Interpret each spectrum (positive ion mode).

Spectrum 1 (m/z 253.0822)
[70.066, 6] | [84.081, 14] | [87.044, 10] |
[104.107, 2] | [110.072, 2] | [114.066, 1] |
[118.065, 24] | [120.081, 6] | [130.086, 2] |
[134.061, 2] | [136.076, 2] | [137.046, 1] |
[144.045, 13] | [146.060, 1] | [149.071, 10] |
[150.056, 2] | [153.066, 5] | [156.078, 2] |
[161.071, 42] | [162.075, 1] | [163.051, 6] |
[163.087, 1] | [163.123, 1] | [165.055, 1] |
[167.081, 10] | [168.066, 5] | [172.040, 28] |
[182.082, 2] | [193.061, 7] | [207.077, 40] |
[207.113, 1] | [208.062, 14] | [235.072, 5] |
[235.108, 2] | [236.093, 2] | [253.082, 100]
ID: C11H13N2O5+; most likely C11H12N2O5 as [M+H]+. No structure assigned. tR 24 s.
Possible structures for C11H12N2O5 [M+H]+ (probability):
- 0.10 2-[(2-aminobenzoyl)amino]butanedioic acid, Nc1ccccc1C(=O)NC(CC(=O)O)C(=O)O
- 0.90 other
Annotated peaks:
- 253.082: C11H13N2O5+ precursor
- 235.072: C11H11N2O4+
- 208.062: C10H10NO4+
- 207.077: C10H11N2O3+
- 193.061: C9H9N2O3+
- 172.040: C10H6NO2+
- 168.066: C8H10NO3+
- 167.081: C8H11N2O2+
- 163.051: C8H7N2O2+
- 161.071: C9H9N2O+
- 153.066: C7H9N2O2+
- 150.056: C8H8NO2+
- 149.071: C8H9N2O+
- 144.045: C9H6NO+
- 136.076: C8H10NO+
- 134.061: C8H8NO+
- 120.081: C8H10N+
- 118.065: C8H8N+
- 87.044: C4H7O2+
- 84.081: C5H10N+
- 70.066: C4H8N+

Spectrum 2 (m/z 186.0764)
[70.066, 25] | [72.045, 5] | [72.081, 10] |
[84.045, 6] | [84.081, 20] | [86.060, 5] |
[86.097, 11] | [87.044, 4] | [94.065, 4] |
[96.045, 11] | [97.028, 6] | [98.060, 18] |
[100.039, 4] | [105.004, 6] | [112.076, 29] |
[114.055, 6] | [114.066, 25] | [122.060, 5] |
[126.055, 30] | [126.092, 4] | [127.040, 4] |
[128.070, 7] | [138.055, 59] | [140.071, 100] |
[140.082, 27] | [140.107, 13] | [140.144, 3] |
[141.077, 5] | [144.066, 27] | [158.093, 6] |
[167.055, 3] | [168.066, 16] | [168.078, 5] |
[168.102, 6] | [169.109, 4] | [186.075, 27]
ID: Ion formula C8H12NO4+; adduct and structure open. tR 25 s.
Annotated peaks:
- 186.075: C8H12NO4+ precursor
- 168.066: C8H10NO3+
- 144.066: C6H10NO3+
- 140.071: C7H10NO2+
- 138.055: C7H8NO2+
- 128.070: C6H10NO2+
- 127.040: C6H7O3+
- 126.055: C6H8NO2+
- 122.060: C7H8NO+
- 114.055: C5H8NO2+
- 112.076: C6H10NO+
- 98.060: C5H8NO+
- 97.028: C5H5O2+
- 96.045: C5H6NO+
- 94.065: C6H8N+
- 86.097: C5H12N+
- 86.060: C4H8NO+
- 84.081: C5H10N+
- 84.045: C4H6NO+
- 72.081: C4H10N+
- 72.045: C3H6NO+
- 70.066: C4H8N+

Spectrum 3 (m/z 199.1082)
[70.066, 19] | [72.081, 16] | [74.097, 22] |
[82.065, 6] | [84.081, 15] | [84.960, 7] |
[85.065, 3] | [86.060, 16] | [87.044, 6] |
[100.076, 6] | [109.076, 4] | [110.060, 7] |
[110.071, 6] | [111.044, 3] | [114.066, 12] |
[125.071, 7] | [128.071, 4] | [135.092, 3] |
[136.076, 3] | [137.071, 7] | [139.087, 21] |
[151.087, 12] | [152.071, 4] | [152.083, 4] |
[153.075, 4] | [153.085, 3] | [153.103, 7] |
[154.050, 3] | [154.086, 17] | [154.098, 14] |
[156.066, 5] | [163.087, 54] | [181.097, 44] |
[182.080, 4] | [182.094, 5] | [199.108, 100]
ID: Ion formula C9H15N2O3+; adduct and structure open. tR 26 s.
Annotated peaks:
- 199.108: C9H15N2O3+ precursor
- 181.097: C9H13N2O2+
- 163.087: C9H11N2O+
- 156.066: C7H10NO3+
- 154.086: C8H12NO2+
- 154.050: C7H8NO3+
- 153.103: C8H13N2O+
- 152.071: C8H10NO2+
- 151.087: C8H11N2O+
- 139.087: C7H11N2O+
- 137.071: C7H9N2O+
- 136.076: C8H10NO+
- 135.092: C8H11N2+
- 128.071: C6H10NO2+
- 125.071: C6H9N2O+
- 111.044: C6H7O2+
- 110.060: C6H8NO+
- 109.076: C6H9N2+
- 100.076: C5H10NO+
- 87.044: C4H7O2+
- 86.060: C4H8NO+
- 85.065: C5H9O+
- 84.081: C5H10N+
- 82.065: C5H8N+
- 74.097: C4H12N+
- 72.081: C4H10N+
- 70.066: C4H8N+

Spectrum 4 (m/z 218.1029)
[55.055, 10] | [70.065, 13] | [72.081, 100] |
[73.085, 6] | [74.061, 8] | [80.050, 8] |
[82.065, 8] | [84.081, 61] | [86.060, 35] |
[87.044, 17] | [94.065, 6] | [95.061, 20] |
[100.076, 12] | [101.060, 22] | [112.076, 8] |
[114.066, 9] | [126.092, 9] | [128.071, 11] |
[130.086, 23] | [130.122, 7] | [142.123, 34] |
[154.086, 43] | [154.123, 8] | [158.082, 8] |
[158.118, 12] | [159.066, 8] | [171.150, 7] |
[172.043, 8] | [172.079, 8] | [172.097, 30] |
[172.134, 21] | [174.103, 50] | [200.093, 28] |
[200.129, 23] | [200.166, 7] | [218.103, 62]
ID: C9H16NO5+; most likely C9H15NO5 as [M+H]+. No structure assigned. Likely class: Carboxylic acids and derivatives. tR 26 s.
Annotated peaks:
- 218.103: C9H16NO5+ precursor
- 200.093: C9H14NO4+
- 172.097: C8H14NO3+
- 159.066: C7H11O4+
- 158.082: C7H12NO3+
- 154.086: C8H12NO2+
- 130.122: C7H16NO+
- 130.086: C6H12NO2+
- 128.071: C6H10NO2+
- 126.092: C7H12NO+
- 112.076: C6H10NO+
- 101.060: C5H9O2+
- 100.076: C5H10NO+
- 94.065: C6H8N+
- 87.044: C4H7O2+
- 86.060: C4H8NO+
- 84.081: C5H10N+
- 82.065: C5H8N+
- 80.050: C5H6N+
- 74.061: C3H8NO+
- 72.081: C4H10N+
- 70.065: C4H8N+
- 55.055: C4H7+

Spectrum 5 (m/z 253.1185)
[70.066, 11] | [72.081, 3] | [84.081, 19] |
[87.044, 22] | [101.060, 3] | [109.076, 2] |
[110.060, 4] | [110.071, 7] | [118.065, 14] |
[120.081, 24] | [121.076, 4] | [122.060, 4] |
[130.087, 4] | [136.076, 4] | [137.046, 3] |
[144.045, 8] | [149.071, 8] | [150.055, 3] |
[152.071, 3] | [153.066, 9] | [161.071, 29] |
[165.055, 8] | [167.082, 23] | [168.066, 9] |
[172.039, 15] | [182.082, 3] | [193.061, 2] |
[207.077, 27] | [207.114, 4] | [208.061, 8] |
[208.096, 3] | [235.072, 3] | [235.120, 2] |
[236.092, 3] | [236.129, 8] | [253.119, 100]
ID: C12H17N2O4+; most likely C12H16N2O4 as [M+H]+. No structure assigned. tR 26 s.
Annotated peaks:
- 253.119: C12H17N2O4+ precursor
- 236.092: C12H14NO4+
- 208.096: C11H14NO3+
- 208.061: C10H10NO4+
- 207.114: C11H15N2O2+
- 207.077: C10H11N2O3+
- 193.061: C9H9N2O3+
- 182.082: C9H12NO3+
- 172.039: C10H6NO2+
- 168.066: C8H10NO3+
- 167.082: C8H11N2O2+
- 165.055: C9H9O3+
- 161.071: C9H9N2O+
- 153.066: C7H9N2O2+
- 152.071: C8H10NO2+
- 150.055: C8H8NO2+
- 149.071: C8H9N2O+
- 144.045: C9H6NO+
- 136.076: C8H10NO+
- 130.087: C6H12NO2+
- 122.060: C7H8NO+
- 121.076: C7H9N2+
- 120.081: C8H10N+
- 118.065: C8H8N+
- 110.060: C6H8NO+
- 109.076: C6H9N2+
- 101.060: C5H9O2+
- 87.044: C4H7O2+
- 84.081: C5H10N+
- 72.081: C4H10N+
- 70.066: C4H8N+

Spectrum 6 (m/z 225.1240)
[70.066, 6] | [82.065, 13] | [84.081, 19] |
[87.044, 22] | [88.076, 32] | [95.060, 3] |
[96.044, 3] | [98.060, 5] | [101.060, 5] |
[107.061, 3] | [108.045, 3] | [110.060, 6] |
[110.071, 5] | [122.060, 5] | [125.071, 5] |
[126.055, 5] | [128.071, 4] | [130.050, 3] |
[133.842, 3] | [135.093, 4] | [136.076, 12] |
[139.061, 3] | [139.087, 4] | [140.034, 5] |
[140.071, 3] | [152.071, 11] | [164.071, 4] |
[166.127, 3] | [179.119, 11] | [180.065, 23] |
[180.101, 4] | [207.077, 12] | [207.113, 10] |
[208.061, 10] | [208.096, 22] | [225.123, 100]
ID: Ion formula C11H17N2O3+; adduct and structure open. tR 26 s.
Annotated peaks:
- 225.123: C11H17N2O3+ precursor
- 208.096: C11H14NO3+
- 207.113: C11H15N2O2+
- 180.101: C10H14NO2+
- 180.065: C9H10NO3+
- 179.119: C10H15N2O+
- 164.071: C9H10NO2+
- 152.071: C8H10NO2+
- 140.071: C7H10NO2+
- 140.034: C6H6NO3+
- 139.087: C7H11N2O+
- 136.076: C8H10NO+
- 135.093: C8H11N2+
- 130.050: C5H8NO3+
- 128.071: C6H10NO2+
- 126.055: C6H8NO2+
- 125.071: C6H9N2O+
- 122.060: C7H8NO+
- 110.060: C6H8NO+
- 108.045: C6H6NO+
- 107.061: C6H7N2+
- 101.060: C5H9O2+
- 98.060: C5H8NO+
- 96.044: C5H6NO+
- 95.060: C5H7N2+
- 88.076: C4H10NO+
- 87.044: C4H7O2+
- 84.081: C5H10N+
- 82.065: C5H8N+
- 70.066: C4H8N+

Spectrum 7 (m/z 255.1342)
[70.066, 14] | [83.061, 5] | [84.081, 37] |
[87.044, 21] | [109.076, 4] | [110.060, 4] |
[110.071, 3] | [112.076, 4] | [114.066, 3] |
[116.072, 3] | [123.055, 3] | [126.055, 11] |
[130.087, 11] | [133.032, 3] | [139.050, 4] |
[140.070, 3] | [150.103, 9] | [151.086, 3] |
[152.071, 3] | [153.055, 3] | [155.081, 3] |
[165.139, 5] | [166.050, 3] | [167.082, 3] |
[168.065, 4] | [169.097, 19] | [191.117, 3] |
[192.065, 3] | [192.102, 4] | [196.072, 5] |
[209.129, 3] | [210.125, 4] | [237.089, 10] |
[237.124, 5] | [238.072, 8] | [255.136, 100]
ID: Unknown. tR 27 s.

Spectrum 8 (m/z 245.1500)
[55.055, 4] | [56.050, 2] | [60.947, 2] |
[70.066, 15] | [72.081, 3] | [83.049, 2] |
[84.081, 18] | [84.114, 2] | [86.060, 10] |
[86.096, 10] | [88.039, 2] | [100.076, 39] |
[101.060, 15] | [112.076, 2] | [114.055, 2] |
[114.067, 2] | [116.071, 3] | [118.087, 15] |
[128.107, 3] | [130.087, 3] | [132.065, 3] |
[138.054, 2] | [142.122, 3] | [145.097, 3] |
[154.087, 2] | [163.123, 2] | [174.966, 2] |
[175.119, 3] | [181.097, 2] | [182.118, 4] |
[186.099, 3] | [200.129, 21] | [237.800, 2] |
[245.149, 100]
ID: Ion formula C11H21N2O4+; adduct and structure open. tR 28 s.
Annotated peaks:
- 245.149: C11H21N2O4+ precursor
- 200.129: C10H18NO3+
- 182.118: C10H16NO2+
- 181.097: C9H13N2O2+
- 163.123: C10H15N2+
- 154.087: C8H12NO2+
- 145.097: C6H13N2O2+
- 142.122: C8H16NO+
- 132.065: C5H10NO3+
- 130.087: C6H12NO2+
- 128.107: C7H14NO+
- 118.087: C5H12NO2+
- 116.071: C5H10NO2+
- 114.055: C5H8NO2+
- 112.076: C6H10NO+
- 101.060: C5H9O2+
- 100.076: C5H10NO+
- 88.039: C3H6NO2+
- 86.096: C5H12N+
- 86.060: C4H8NO+
- 84.081: C5H10N+
- 83.049: C5H7O+
- 72.081: C4H10N+
- 70.066: C4H8N+
- 56.050: C3H6N+
- 55.055: C4H7+

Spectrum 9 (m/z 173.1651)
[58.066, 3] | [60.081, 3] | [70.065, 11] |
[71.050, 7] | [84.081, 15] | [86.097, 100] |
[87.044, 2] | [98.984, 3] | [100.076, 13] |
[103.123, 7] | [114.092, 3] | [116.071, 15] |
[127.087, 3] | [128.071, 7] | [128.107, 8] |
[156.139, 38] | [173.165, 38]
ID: C9H21N2O+; most likely C9H20N2O as [M+H]+. No structure assigned. tR 29 s.
Annotated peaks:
- 173.165: C9H21N2O+ precursor
- 156.139: C9H18NO+
- 128.107: C7H14NO+
- 103.123: C5H15N2+
- 100.076: C5H10NO+
- 86.097: C5H12N+
- 84.081: C5H10N+
- 71.050: C4H7O+
- 70.065: C4H8N+

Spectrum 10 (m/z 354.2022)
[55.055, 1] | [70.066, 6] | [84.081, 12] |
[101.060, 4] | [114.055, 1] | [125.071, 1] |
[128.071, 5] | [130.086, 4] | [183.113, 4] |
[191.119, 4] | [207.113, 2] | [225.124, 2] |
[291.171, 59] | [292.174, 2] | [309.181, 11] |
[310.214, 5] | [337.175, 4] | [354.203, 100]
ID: Ion formula probably C17H28N3O5+. tR 31 s.
Annotated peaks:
- 354.203: C17H28N3O5+ precursor
- 337.175: C17H25N2O5+
- 310.214: C16H28N3O3+
- 309.181: C16H25N2O4+
- 291.171: C16H23N2O3+
- 191.119: C11H15N2O+
- 183.113: C9H15N2O2+
- 130.086: C6H12NO2+
- 128.071: C6H10NO2+
- 101.060: C5H9O2+
- 84.081: C5H10N+
- 70.066: C4H8N+

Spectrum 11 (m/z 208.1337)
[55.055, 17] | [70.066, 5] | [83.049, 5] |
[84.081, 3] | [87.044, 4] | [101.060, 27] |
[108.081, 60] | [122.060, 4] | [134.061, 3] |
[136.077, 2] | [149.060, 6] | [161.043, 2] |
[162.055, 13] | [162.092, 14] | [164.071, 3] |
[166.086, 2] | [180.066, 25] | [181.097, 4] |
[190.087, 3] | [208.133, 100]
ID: Ion formula C12H18NO2+; adduct and structure open. tR 32 s.
Annotated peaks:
- 208.133: C12H18NO2+ precursor
- 166.086: C9H12NO2+
- 164.071: C9H10NO2+
- 162.092: C10H12NO+
- 149.060: C9H9O2+
- 134.061: C8H8NO+
- 122.060: C7H8NO+
- 108.081: C7H10N+
- 101.060: C5H9O2+
- 87.044: C4H7O2+
- 84.081: C5H10N+
- 83.049: C5H7O+
- 70.066: C4H8N+
- 55.055: C4H7+

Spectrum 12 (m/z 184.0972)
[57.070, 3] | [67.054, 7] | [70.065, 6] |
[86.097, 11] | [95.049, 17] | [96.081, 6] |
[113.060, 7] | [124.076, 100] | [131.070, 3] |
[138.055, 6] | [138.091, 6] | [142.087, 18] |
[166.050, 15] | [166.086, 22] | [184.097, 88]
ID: Ion formula C9H14NO3+; adduct and structure open. tR 33 s.
Annotated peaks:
- 184.097: C9H14NO3+ precursor
- 166.086: C9H12NO2+
- 142.087: C7H12NO2+
- 138.091: C8H12NO+
- 138.055: C7H8NO2+
- 124.076: C7H10NO+
- 113.060: C6H9O2+
- 96.081: C6H10N+
- 95.049: C6H7O+
- 86.097: C5H12N+
- 70.065: C4H8N+
- 67.054: C5H7+

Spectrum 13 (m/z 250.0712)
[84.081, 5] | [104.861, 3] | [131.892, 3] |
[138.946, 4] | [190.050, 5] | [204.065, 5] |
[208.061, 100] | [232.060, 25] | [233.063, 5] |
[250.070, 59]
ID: Ion formula C12H12NO5+; adduct and structure open. tR 34 s.
Annotated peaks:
- 250.070: C12H12NO5+ precursor
- 232.060: C12H10NO4+
- 208.061: C10H10NO4+
- 204.065: C11H10NO3+
- 190.050: C10H8NO3+

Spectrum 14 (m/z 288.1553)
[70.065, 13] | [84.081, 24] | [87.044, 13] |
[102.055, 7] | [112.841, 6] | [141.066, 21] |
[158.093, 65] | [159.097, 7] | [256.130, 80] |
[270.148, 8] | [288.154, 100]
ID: Not annotated. tR 36 s.

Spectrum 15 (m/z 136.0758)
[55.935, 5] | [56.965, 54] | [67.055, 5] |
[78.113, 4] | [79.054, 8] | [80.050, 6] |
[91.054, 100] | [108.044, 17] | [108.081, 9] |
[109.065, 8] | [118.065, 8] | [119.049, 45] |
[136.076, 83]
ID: Ion formula C8H10NO+; adduct and structure open. tR 37 s.
Annotated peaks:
- 136.076: C8H10NO+ precursor
- 119.049: C8H7O+
- 118.065: C8H8N+
- 109.065: C7H9O+
- 108.081: C7H10N+
- 108.044: C6H6NO+
- 91.054: C7H7+
- 80.050: C5H6N+
- 79.054: C6H7+
- 67.055: C5H7+

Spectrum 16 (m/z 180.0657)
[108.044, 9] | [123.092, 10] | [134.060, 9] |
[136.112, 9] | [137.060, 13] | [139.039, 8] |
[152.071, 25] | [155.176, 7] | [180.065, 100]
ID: Ion formula C9H10NO3+; adduct and structure open. tR 38 s.
Annotated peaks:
- 180.065: C9H10NO3+ precursor
- 152.071: C8H10NO2+
- 139.039: C7H7O3+
- 137.060: C8H9O2+
- 134.060: C8H8NO+
- 108.044: C6H6NO+

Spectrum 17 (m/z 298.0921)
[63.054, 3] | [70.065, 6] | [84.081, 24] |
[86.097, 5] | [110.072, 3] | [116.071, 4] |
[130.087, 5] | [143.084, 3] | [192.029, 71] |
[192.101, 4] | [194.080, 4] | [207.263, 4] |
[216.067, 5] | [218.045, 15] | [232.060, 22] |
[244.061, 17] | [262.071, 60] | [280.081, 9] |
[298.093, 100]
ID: C13H16NO7+; most likely C13H15NO7 as [M+H]+. No structure assigned. tR 38 s.
Annotated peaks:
- 298.093: C13H16NO7+ precursor
- 280.081: C13H14NO6+
- 262.071: C13H12NO5+
- 244.061: C13H10NO4+
- 232.060: C12H10NO4+
- 218.045: C11H8NO4+
- 216.067: C12H10NO3+
- 192.101: C11H14NO2+
- 192.029: C9H6NO4+
- 130.087: C6H12NO2+
- 116.071: C5H10NO2+
- 86.097: C5H12N+
- 84.081: C5H10N+
- 70.065: C4H8N+

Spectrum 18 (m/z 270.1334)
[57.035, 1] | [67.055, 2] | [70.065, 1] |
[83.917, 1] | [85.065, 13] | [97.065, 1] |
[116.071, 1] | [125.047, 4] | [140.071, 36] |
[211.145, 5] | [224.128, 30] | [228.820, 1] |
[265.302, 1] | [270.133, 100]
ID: Ion formula probably C13H20NO5+. tR 42 s.
Annotated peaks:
- 270.133: C13H20NO5+ precursor
- 224.128: C12H18NO3+
- 140.071: C7H10NO2+
- 125.047: C6H7NO2+•
- 85.065: C5H9O+
- 67.055: C5H7+

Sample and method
Source: Mus musculus
Acquired on: Q Exactive
This injection: time: day 62; strain: C57BL/6N; treatment: heat-killed Mycobacterium vaccae immunization (vs vehicle); latitude and longitude as deposited: 40.10 N, 107.25 W; material: feces; social defeat: SD; method: C18 reverse phase, positive mode, Q Exactive; setting: normal light:dark cycle
Data set: ONR Primary - Stool
Tags: GNPS, stool, sleep, metabolomics
